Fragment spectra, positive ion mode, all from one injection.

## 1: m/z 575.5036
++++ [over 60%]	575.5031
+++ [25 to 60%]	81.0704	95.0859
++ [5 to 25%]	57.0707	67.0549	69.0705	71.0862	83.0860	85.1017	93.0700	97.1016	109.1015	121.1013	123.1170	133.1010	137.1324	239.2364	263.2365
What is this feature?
Ion formula C37H67O4+; adduct and structure open. Likely class: Glycerolipids. Estimated probability 1.00. Retention time: 411 s.
Peak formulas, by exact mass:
- 57.0707: C4H9+
- 67.0549: C5H7+
- 69.0705: C5H9+
- 71.0862: C5H11+
- 81.0704: C6H9+
- 83.0860: C6H11+
- 85.1017: C6H13+
- 93.0700: C7H9+
- 95.0859: C7H11+
- 97.1016: C7H13+
- 109.1015: C8H13+
- 121.1013: C9H13+
- 123.1170: C9H15+
- 133.1010: C10H13+
- 137.1324: C10H17+
- 239.2364: C16H31O+
- 263.2365: C18H31O+
- 575.5031: C37H67O4+ precursor

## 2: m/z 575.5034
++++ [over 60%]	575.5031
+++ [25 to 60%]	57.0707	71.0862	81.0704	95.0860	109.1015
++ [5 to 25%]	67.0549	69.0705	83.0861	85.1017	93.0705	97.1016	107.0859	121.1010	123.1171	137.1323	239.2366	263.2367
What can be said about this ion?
Ion formula C37H67O4+; adduct and structure open. Likely class: Glycerolipids. Estimated probability 1.00. Retention time: 413 s.
Peak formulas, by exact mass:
- 57.0707: C4H9+
- 67.0549: C5H7+
- 69.0705: C5H9+
- 71.0862: C5H11+
- 81.0704: C6H9+
- 83.0861: C6H11+
- 85.1017: C6H13+
- 93.0705: C7H9+
- 95.0860: C7H11+
- 97.1016: C7H13+
- 107.0859: C8H11+
- 109.1015: C8H13+
- 121.1010: C9H13+
- 123.1171: C9H15+
- 137.1323: C10H17+
- 239.2366: C16H31O+
- 263.2367: C18H31O+
- 575.5031: C37H67O4+ precursor

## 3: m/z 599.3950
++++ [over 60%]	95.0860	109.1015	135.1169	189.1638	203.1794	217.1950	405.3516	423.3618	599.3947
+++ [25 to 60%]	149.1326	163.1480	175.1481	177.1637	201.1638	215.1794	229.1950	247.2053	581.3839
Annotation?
Ion formula C36H55O7+; adduct and structure open. Estimated probability 1.00. Retention time: 402 s.
Peak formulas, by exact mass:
- 95.0860: C7H11+
- 109.1015: C8H13+
- 135.1169: C10H15+
- 149.1326: C11H17+
- 163.1480: C12H19+
- 175.1481: C13H19+
- 177.1637: C13H21+
- 189.1638: C14H21+
- 201.1638: C15H21+
- 203.1794: C15H23+
- 215.1794: C16H23+
- 217.1950: C16H25+
- 229.1950: C17H25+
- 247.2053: C17H27O+
- 405.3516: C30H45+
- 423.3618: C30H47O+
- 581.3839: C36H53O6+ loss of H2O
- 599.3947: C36H55O7+ precursor

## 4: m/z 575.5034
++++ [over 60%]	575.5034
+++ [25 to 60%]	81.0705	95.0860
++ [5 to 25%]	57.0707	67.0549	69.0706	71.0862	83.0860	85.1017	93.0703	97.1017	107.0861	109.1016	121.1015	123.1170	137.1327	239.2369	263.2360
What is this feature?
Ion formula C37H67O4+; adduct and structure open. Likely class: Glycerolipids. Estimated probability 1.00. Retention time: 411 s.
Peak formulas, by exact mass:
- 57.0707: C4H9+
- 67.0549: C5H7+
- 69.0706: C5H9+
- 71.0862: C5H11+
- 81.0705: C6H9+
- 83.0860: C6H11+
- 85.1017: C6H13+
- 93.0703: C7H9+
- 95.0860: C7H11+
- 97.1017: C7H13+
- 107.0861: C8H11+
- 109.1016: C8H13+
- 121.1015: C9H13+
- 123.1170: C9H15+
- 137.1327: C10H17+
- 239.2369: C16H31O+
- 263.2360: C18H31O+
- 575.5034: C37H67O4+ precursor

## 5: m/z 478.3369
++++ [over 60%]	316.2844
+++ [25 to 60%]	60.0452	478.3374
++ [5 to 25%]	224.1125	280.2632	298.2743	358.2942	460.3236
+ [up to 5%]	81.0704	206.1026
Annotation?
Ion formula C24H48NO8+; adduct and structure open. Likely class: Sphingolipids. Estimated probability 0.96. Retention time: 402 s.
Peak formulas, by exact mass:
- 60.0452: C2H6NO+
- 224.1125: C8H18NO6+
- 280.2632: C18H34NO+
- 298.2743: C18H36NO2+
- 316.2844: C18H38NO3+
- 358.2942: C20H40NO4+
- 478.3374: C24H48NO8+ precursor

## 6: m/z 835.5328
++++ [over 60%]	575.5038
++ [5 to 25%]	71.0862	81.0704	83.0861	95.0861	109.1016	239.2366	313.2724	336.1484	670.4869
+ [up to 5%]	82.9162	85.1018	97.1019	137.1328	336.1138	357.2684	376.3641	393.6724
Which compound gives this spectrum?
Ion C43H80O13P+, likely [M+H]+ of C43H79O13P; structure open. Likely class: Glycerophospholipids. Estimated probability 0.96. Retention time: 405 s.
Peak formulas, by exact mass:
- 71.0862: C5H11+
- 81.0704: C6H9+
- 83.0861: C6H11+
- 95.0861: C7H11+
- 109.1016: C8H13+
- 137.1328: C10H17+
- 239.2366: C16H31O+
- 313.2724: C19H37O3+
- 575.5038: C37H67O4+

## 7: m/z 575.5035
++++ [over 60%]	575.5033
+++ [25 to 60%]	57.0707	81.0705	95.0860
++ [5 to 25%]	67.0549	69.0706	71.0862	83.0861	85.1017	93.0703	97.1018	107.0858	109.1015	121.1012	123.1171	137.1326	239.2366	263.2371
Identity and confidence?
Ion formula C37H67O4+; adduct and structure open. Likely class: Glycerolipids. Estimated probability 1.00. Retention time: 415 s.
Peak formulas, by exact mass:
- 57.0707: C4H9+
- 67.0549: C5H7+
- 69.0706: C5H9+
- 71.0862: C5H11+
- 81.0705: C6H9+
- 83.0861: C6H11+
- 85.1017: C6H13+
- 93.0703: C7H9+
- 95.0860: C7H11+
- 97.1018: C7H13+
- 107.0858: C8H11+
- 109.1015: C8H13+
- 121.1012: C9H13+
- 123.1171: C9H15+
- 137.1326: C10H17+
- 239.2366: C16H31O+
- 263.2371: C18H31O+
- 575.5033: C37H67O4+ precursor

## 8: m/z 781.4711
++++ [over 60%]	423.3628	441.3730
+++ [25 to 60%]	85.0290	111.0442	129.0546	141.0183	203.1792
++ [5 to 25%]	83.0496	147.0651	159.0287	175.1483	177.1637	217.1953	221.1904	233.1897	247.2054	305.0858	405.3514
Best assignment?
Ion C42H69O13+, likely [M+H]+ of C42H68O13; structure open. Likely class: Prenol lipids. Estimated probability 0.98. Retention time: 404 s.
Peak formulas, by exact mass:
- 83.0496: C5H7O+
- 85.0290: C4H5O2+
- 111.0442: C6H7O2+
- 129.0546: C6H9O3+
- 141.0183: C6H5O4+
- 147.0651: C6H11O4+
- 159.0287: C6H7O5+
- 175.1483: C13H19+
- 177.1637: C13H21+
- 203.1792: C15H23+
- 217.1953: C16H25+
- 221.1904: C15H25O+
- 233.1897: C16H25O+
- 247.2054: C17H27O+
- 305.0858: C12H17O9+
- 405.3514: C30H45+
- 423.3628: C30H47O+
- 441.3730: C30H49O2+

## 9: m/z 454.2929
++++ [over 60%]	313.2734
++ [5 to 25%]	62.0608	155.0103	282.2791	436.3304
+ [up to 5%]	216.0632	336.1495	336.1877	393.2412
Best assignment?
LPE 16:0, C21H44NO7P, [M+H]+; lysophosphatidylethanolamine by its class-specific fragments. Branching and the place of the chain on the backbone are not determined. Retention time: 410 s.
Peak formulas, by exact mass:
- 62.0608: C2H8NO+
- 155.0103: C3H8O5P+
- 282.2791: C18H36NO+
- 313.2734: C19H37O3+

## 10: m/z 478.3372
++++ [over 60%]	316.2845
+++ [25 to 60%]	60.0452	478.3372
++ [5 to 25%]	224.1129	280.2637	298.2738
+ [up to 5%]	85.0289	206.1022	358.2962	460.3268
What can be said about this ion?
Ion formula C24H48NO8+; adduct and structure open. Likely class: Sphingolipids. Estimated probability 0.96. Retention time: 406 s.
Peak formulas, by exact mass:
- 60.0452: C2H6NO+
- 224.1129: C8H18NO6+
- 280.2637: C18H34NO+
- 298.2738: C18H36NO2+
- 316.2845: C18H38NO3+
- 358.2962: C20H40NO4+
- 478.3372: C24H48NO8+ precursor

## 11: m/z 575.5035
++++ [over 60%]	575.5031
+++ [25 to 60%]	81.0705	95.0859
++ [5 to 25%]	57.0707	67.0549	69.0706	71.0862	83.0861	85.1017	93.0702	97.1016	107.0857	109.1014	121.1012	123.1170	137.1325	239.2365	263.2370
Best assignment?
Ion formula C37H67O4+; adduct and structure open. Likely class: Glycerolipids. Estimated probability 1.00. Retention time: 410 s.
Peak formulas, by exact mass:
- 57.0707: C4H9+
- 67.0549: C5H7+
- 69.0706: C5H9+
- 71.0862: C5H11+
- 81.0705: C6H9+
- 83.0861: C6H11+
- 85.1017: C6H13+
- 93.0702: C7H9+
- 95.0859: C7H11+
- 97.1016: C7H13+
- 107.0857: C8H11+
- 109.1014: C8H13+
- 121.1012: C9H13+
- 123.1170: C9H15+
- 137.1325: C10H17+
- 239.2365: C16H31O+
- 263.2370: C18H31O+
- 575.5031: C37H67O4+ precursor

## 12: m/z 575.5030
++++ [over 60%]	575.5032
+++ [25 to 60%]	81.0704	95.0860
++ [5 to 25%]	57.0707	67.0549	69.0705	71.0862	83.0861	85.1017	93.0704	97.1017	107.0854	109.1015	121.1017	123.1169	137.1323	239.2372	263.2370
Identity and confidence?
Ion formula C37H67O4+; adduct and structure open. Likely class: Glycerolipids. Estimated probability 1.00. Retention time: 407 s.
Peak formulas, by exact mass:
- 57.0707: C4H9+
- 67.0549: C5H7+
- 69.0705: C5H9+
- 71.0862: C5H11+
- 81.0704: C6H9+
- 83.0861: C6H11+
- 85.1017: C6H13+
- 93.0704: C7H9+
- 95.0860: C7H11+
- 97.1017: C7H13+
- 107.0854: C8H11+
- 109.1015: C8H13+
- 121.1017: C9H13+
- 123.1169: C9H15+
- 137.1323: C10H17+
- 239.2372: C16H31O+
- 263.2370: C18H31O+
- 575.5032: C37H67O4+ precursor

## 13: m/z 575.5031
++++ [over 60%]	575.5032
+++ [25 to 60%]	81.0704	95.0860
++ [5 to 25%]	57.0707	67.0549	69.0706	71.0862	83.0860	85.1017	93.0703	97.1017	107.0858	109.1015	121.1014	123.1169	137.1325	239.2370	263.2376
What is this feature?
Ion formula C37H67O4+; adduct and structure open. Likely class: Glycerolipids. Estimated probability 1.00. Retention time: 408 s.
Peak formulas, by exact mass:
- 57.0707: C4H9+
- 67.0549: C5H7+
- 69.0706: C5H9+
- 71.0862: C5H11+
- 81.0704: C6H9+
- 83.0860: C6H11+
- 85.1017: C6H13+
- 93.0703: C7H9+
- 95.0860: C7H11+
- 97.1017: C7H13+
- 107.0858: C8H11+
- 109.1015: C8H13+
- 121.1014: C9H13+
- 123.1169: C9H15+
- 137.1325: C10H17+
- 239.2370: C16H31O+
- 263.2376: C18H31O+
- 575.5032: C37H67O4+ precursor

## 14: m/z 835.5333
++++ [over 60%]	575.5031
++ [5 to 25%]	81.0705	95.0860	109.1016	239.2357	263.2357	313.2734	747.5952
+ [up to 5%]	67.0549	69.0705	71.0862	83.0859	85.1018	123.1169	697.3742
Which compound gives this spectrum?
Ion C43H80O13P+, likely [M+H]+ of C43H79O13P; structure open. Likely class: Glycerophospholipids. Estimated probability 0.96. Retention time: 414 s.
Peak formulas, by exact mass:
- 67.0549: C5H7+
- 69.0705: C5H9+
- 71.0862: C5H11+
- 81.0705: C6H9+
- 83.0859: C6H11+
- 95.0860: C7H11+
- 109.1016: C8H13+
- 313.2734: C19H37O3+
- 575.5031: C37H67O4+

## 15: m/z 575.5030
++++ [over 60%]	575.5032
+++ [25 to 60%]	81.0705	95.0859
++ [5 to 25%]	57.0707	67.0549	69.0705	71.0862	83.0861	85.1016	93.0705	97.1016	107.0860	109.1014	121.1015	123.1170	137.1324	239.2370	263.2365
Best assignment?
Ion formula C37H67O4+; adduct and structure open. Likely class: Glycerolipids. Estimated probability 1.00. Retention time: 406 s.
Peak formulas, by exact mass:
- 57.0707: C4H9+
- 67.0549: C5H7+
- 69.0705: C5H9+
- 71.0862: C5H11+
- 81.0705: C6H9+
- 83.0861: C6H11+
- 85.1016: C6H13+
- 93.0705: C7H9+
- 95.0859: C7H11+
- 97.1016: C7H13+
- 107.0860: C8H11+
- 109.1014: C8H13+
- 121.1015: C9H13+
- 123.1170: C9H15+
- 137.1324: C10H17+
- 239.2370: C16H31O+
- 263.2365: C18H31O+
- 575.5032: C37H67O4+ precursor

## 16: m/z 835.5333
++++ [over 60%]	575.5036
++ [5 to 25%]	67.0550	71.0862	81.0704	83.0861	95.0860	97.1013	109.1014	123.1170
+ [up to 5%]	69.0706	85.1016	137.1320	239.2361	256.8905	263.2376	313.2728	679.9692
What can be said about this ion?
Ion C43H80O13P+, likely [M+H]+ of C43H79O13P; structure open. Likely class: Glycerophospholipids. Estimated probability 0.96. Retention time: 413 s.
Peak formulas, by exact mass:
- 67.0550: C5H7+
- 71.0862: C5H11+
- 81.0704: C6H9+
- 83.0861: C6H11+
- 85.1016: C6H13+
- 95.0860: C7H11+
- 97.1013: C7H13+
- 109.1014: C8H13+
- 123.1170: C9H15+
- 239.2361: C16H31O+
- 263.2376: C18H31O+
- 313.2728: C19H37O3+
- 575.5036: C37H67O4+

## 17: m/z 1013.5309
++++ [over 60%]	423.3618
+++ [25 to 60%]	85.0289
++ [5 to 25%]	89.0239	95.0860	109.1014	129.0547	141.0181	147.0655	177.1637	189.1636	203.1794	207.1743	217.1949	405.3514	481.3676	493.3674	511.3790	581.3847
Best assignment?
Ion formula C51H81O20+; adduct and structure open. Estimated probability 0.93. Retention time: 406 s.
Peak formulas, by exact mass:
- 85.0289: C4H5O2+
- 89.0239: C3H5O3+
- 95.0860: C7H11+
- 109.1014: C8H13+
- 129.0547: C6H9O3+
- 141.0181: C6H5O4+
- 147.0655: C6H11O4+
- 177.1637: C13H21+
- 189.1636: C14H21+
- 203.1794: C15H23+
- 207.1743: C14H23O+
- 217.1949: C16H25+
- 405.3514: C30H45+
- 423.3618: C30H47O+
- 481.3676: C32H49O3+
- 493.3674: C33H49O3+
- 511.3790: C33H51O4+
- 581.3847: C36H53O6+
Possible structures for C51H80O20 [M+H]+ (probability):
- CC1OC(OC2C(OC3C(OC4CCC5(C)C(CCC6(C)C5CC=C5C7CC(C)(C)CC(OC=CC(=O)O)C7(C)CCC56C)C4(C)CO)OC(C(=O)O)C(O)C3O)OC(CO)C(O)C2O)C(O)C(O)C1O (0.20)
- not listed (0.80)

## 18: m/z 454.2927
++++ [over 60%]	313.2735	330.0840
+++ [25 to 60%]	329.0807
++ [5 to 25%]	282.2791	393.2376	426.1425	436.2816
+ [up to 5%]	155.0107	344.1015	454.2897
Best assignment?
lysophosphatidylethanolamine; LPE 16:0; C21H44NO7P; [M+H]+. Retention time: 413 s.
Peak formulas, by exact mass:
- 155.0107: C3H8O5P+
- 282.2791: C18H36NO+
- 313.2735: C19H37O3+
- 436.2816: C21H43NO6P+ loss of H2O
- 454.2897: C21H45NO7P+ precursor

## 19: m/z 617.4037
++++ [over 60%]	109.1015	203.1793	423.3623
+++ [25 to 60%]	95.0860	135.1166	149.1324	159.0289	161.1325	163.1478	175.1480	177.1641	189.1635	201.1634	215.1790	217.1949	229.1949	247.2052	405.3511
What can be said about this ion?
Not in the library, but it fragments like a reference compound (CC(=O)OCC1(C)C(OC(C)=O)CCC2(C)CC3CCC4=C(CC(=O)C5C4(C)CCC(OC(C)=O)C5(C)C)CC3(C)CC21) offset by +18.0106 = +H2O. Ion formula C36H57O8+. Reads as water added: a hydrated form, or a less dehydrated ion of the same compound. The link is tentative. Retention time: 403 s.
Peak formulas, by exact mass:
- 95.0860: C7H11+
- 109.1015: C8H13+
- 135.1166: C10H15+
- 149.1324: C11H17+
- 159.0289: C6H7O5+
- 161.1325: C12H17+
- 163.1478: C12H19+
- 175.1480: C13H19+
- 177.1641: C13H21+
- 189.1635: C14H21+
- 201.1634: C15H21+
- 203.1793: C15H23+
- 215.1790: C16H23+
- 217.1949: C16H25+
- 229.1949: C17H25+
- 247.2052: C17H27O+
- 405.3511: C30H45+
- 423.3623: C30H47O+

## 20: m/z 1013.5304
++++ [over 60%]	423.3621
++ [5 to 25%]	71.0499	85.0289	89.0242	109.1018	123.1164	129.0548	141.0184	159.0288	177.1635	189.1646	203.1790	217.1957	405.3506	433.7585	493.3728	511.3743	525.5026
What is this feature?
Ion formula C51H81O20+; adduct and structure open. Estimated probability 0.93. Retention time: 408 s.
Peak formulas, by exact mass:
- 71.0499: C4H7O+
- 85.0289: C4H5O2+
- 89.0242: C3H5O3+
- 109.1018: C8H13+
- 123.1164: C9H15+
- 129.0548: C6H9O3+
- 141.0184: C6H5O4+
- 159.0288: C6H7O5+
- 177.1635: C13H21+
- 189.1646: C14H21+
- 203.1790: C15H23+
- 217.1957: C16H25+
- 405.3506: C30H45+
- 423.3621: C30H47O+
- 493.3728: C26H53O8+
Possible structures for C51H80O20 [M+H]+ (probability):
- CC1OC(OC2C(OC3C(OC4CCC5(C)C(CCC6(C)C5CC=C5C7CC(C)(C)CC(OC=CC(=O)O)C7(C)CCC56C)C4(C)CO)OC(C(=O)O)C(O)C3O)OC(CO)C(O)C2O)C(O)C(O)C1O (0.19)
- not listed (0.81)

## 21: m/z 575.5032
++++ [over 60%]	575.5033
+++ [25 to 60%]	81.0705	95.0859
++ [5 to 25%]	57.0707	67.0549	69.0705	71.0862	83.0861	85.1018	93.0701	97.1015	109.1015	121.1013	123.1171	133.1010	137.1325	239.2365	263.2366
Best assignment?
Ion formula C37H67O4+; adduct and structure open. Likely class: Glycerolipids. Estimated probability 1.00. Retention time: 405 s.
Peak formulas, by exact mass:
- 57.0707: C4H9+
- 67.0549: C5H7+
- 69.0705: C5H9+
- 71.0862: C5H11+
- 81.0705: C6H9+
- 83.0861: C6H11+
- 85.1018: C6H13+
- 93.0701: C7H9+
- 95.0859: C7H11+
- 97.1015: C7H13+
- 109.1015: C8H13+
- 121.1013: C9H13+
- 123.1171: C9H15+
- 133.1010: C10H13+
- 137.1325: C10H17+
- 239.2365: C16H31O+
- 263.2366: C18H31O+
- 575.5033: C37H67O4+ precursor

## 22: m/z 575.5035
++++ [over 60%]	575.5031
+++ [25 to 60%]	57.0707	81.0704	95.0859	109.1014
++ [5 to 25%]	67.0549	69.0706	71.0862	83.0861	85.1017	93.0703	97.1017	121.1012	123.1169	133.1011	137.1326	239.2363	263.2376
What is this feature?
Ion formula C37H67O4+; adduct and structure open. Likely class: Glycerolipids. Estimated probability 1.00. Retention time: 409 s.
Peak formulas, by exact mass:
- 57.0707: C4H9+
- 67.0549: C5H7+
- 69.0706: C5H9+
- 71.0862: C5H11+
- 81.0704: C6H9+
- 83.0861: C6H11+
- 85.1017: C6H13+
- 93.0703: C7H9+
- 95.0859: C7H11+
- 97.1017: C7H13+
- 109.1014: C8H13+
- 121.1012: C9H13+
- 123.1169: C9H15+
- 133.1011: C10H13+
- 137.1326: C10H17+
- 239.2363: C16H31O+
- 263.2376: C18H31O+
- 575.5031: C37H67O4+ precursor

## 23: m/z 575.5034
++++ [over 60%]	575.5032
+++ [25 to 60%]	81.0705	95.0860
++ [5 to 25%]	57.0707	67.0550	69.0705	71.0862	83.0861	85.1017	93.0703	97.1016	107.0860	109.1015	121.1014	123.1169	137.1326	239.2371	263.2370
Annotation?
Ion formula C37H67O4+; adduct and structure open. Likely class: Glycerolipids. Estimated probability 1.00. Retention time: 416 s.
Peak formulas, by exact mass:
- 57.0707: C4H9+
- 67.0550: C5H7+
- 69.0705: C5H9+
- 71.0862: C5H11+
- 81.0705: C6H9+
- 83.0861: C6H11+
- 85.1017: C6H13+
- 93.0703: C7H9+
- 95.0860: C7H11+
- 97.1016: C7H13+
- 107.0860: C8H11+
- 109.1015: C8H13+
- 121.1014: C9H13+
- 123.1169: C9H15+
- 137.1326: C10H17+
- 239.2371: C16H31O+
- 263.2370: C18H31O+
- 575.5032: C37H67O4+ precursor

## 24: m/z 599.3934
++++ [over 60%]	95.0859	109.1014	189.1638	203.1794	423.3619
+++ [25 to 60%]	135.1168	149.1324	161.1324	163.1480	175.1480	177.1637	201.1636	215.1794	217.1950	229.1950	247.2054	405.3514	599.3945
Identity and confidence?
Ion formula C36H55O7+; adduct and structure open. Estimated probability 1.00. Retention time: 401 s.
Peak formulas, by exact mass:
- 95.0859: C7H11+
- 109.1014: C8H13+
- 135.1168: C10H15+
- 149.1324: C11H17+
- 161.1324: C12H17+
- 163.1480: C12H19+
- 175.1480: C13H19+
- 177.1637: C13H21+
- 189.1638: C14H21+
- 201.1636: C15H21+
- 203.1794: C15H23+
- 215.1794: C16H23+
- 217.1950: C16H25+
- 229.1950: C17H25+
- 247.2054: C17H27O+
- 405.3514: C30H45+
- 423.3619: C30H47O+
- 599.3945: C36H55O7+ precursor

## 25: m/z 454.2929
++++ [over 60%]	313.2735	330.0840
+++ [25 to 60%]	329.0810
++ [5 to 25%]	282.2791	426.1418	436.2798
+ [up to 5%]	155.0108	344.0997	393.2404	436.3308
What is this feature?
lysophosphatidylethanolamine; LPE 16:0; C21H44NO7P; [M+H]+. Retention time: 412 s.
Peak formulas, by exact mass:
- 155.0108: C3H8O5P+
- 282.2791: C18H36NO+
- 313.2735: C19H37O3+
- 393.2404: C19H38O6P+ loss of C2H7NO

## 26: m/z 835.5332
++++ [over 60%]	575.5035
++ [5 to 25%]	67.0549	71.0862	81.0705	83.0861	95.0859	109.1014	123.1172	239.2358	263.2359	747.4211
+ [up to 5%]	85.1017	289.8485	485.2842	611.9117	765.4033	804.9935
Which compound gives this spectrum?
Ion C43H80O13P+, likely [M+H]+ of C43H79O13P; structure open. Likely class: Glycerophospholipids. Estimated probability 0.95. Retention time: 412 s.
Peak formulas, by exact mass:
- 67.0549: C5H7+
- 71.0862: C5H11+
- 81.0705: C6H9+
- 83.0861: C6H11+
- 95.0859: C7H11+
- 109.1014: C8H13+
- 123.1172: C9H15+
- 263.2359: C18H31O+
- 575.5035: C37H67O4+

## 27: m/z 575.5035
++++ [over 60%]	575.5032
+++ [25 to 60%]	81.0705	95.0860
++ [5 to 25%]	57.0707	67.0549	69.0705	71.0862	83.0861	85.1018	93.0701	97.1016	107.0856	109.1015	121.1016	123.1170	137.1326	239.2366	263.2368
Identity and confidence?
Ion formula C37H67O4+; adduct and structure open. Likely class: Glycerolipids. Estimated probability 1.00. Retention time: 413 s.
Peak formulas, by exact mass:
- 57.0707: C4H9+
- 67.0549: C5H7+
- 69.0705: C5H9+
- 71.0862: C5H11+
- 81.0705: C6H9+
- 83.0861: C6H11+
- 85.1018: C6H13+
- 93.0701: C7H9+
- 95.0860: C7H11+
- 97.1016: C7H13+
- 107.0856: C8H11+
- 109.1015: C8H13+
- 121.1016: C9H13+
- 123.1170: C9H15+
- 137.1326: C10H17+
- 239.2366: C16H31O+
- 263.2368: C18H31O+
- 575.5032: C37H67O4+ precursor

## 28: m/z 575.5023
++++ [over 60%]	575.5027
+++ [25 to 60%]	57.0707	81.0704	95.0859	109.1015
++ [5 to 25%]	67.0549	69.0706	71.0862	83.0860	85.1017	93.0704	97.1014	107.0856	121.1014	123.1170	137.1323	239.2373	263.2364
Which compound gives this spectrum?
Ion formula C37H67O4+; adduct and structure open. Likely class: Glycerolipids. Estimated probability 1.00. Retention time: 404 s.
Peak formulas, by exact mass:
- 57.0707: C4H9+
- 67.0549: C5H7+
- 69.0706: C5H9+
- 71.0862: C5H11+
- 81.0704: C6H9+
- 83.0860: C6H11+
- 85.1017: C6H13+
- 93.0704: C7H9+
- 95.0859: C7H11+
- 97.1014: C7H13+
- 107.0856: C8H11+
- 109.1015: C8H13+
- 121.1014: C9H13+
- 123.1170: C9H15+
- 137.1323: C10H17+
- 239.2373: C16H31O+
- 263.2364: C18H31O+
- 575.5027: C37H67O4+ precursor

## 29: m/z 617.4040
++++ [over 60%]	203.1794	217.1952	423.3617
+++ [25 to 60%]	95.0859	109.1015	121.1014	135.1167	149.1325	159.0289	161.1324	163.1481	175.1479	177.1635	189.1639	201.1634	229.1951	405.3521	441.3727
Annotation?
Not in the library, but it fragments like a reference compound (CC(=O)OCC1(C)C(OC(C)=O)CCC2(C)CC3CCC4C(=CC(=O)C5C(C)(C)C(OC(C)=O)CCC45C)CC3(C)CC21) offset by +18.0106 = +H2O. That gives C36H57O8+. Most simply water added: a hydrated form, or a less dehydrated ion of the same compound, position undetermined. The scaffold is a hypothesis. Retention time: 400 s.
Peak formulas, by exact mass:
- 95.0859: C7H11+
- 109.1015: C8H13+
- 121.1014: C9H13+
- 135.1167: C10H15+
- 149.1325: C11H17+
- 159.0289: C6H7O5+
- 161.1324: C12H17+
- 163.1481: C12H19+
- 175.1479: C13H19+
- 177.1635: C13H21+
- 189.1639: C14H21+
- 201.1634: C15H21+
- 203.1794: C15H23+
- 217.1952: C16H25+
- 229.1951: C17H25+
- 405.3521: C30H45+
- 423.3617: C30H47O+
- 441.3727: C30H49O2+

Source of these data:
Species: Stylosanthes biflora
Acquired on: Orbitrap Fusion
This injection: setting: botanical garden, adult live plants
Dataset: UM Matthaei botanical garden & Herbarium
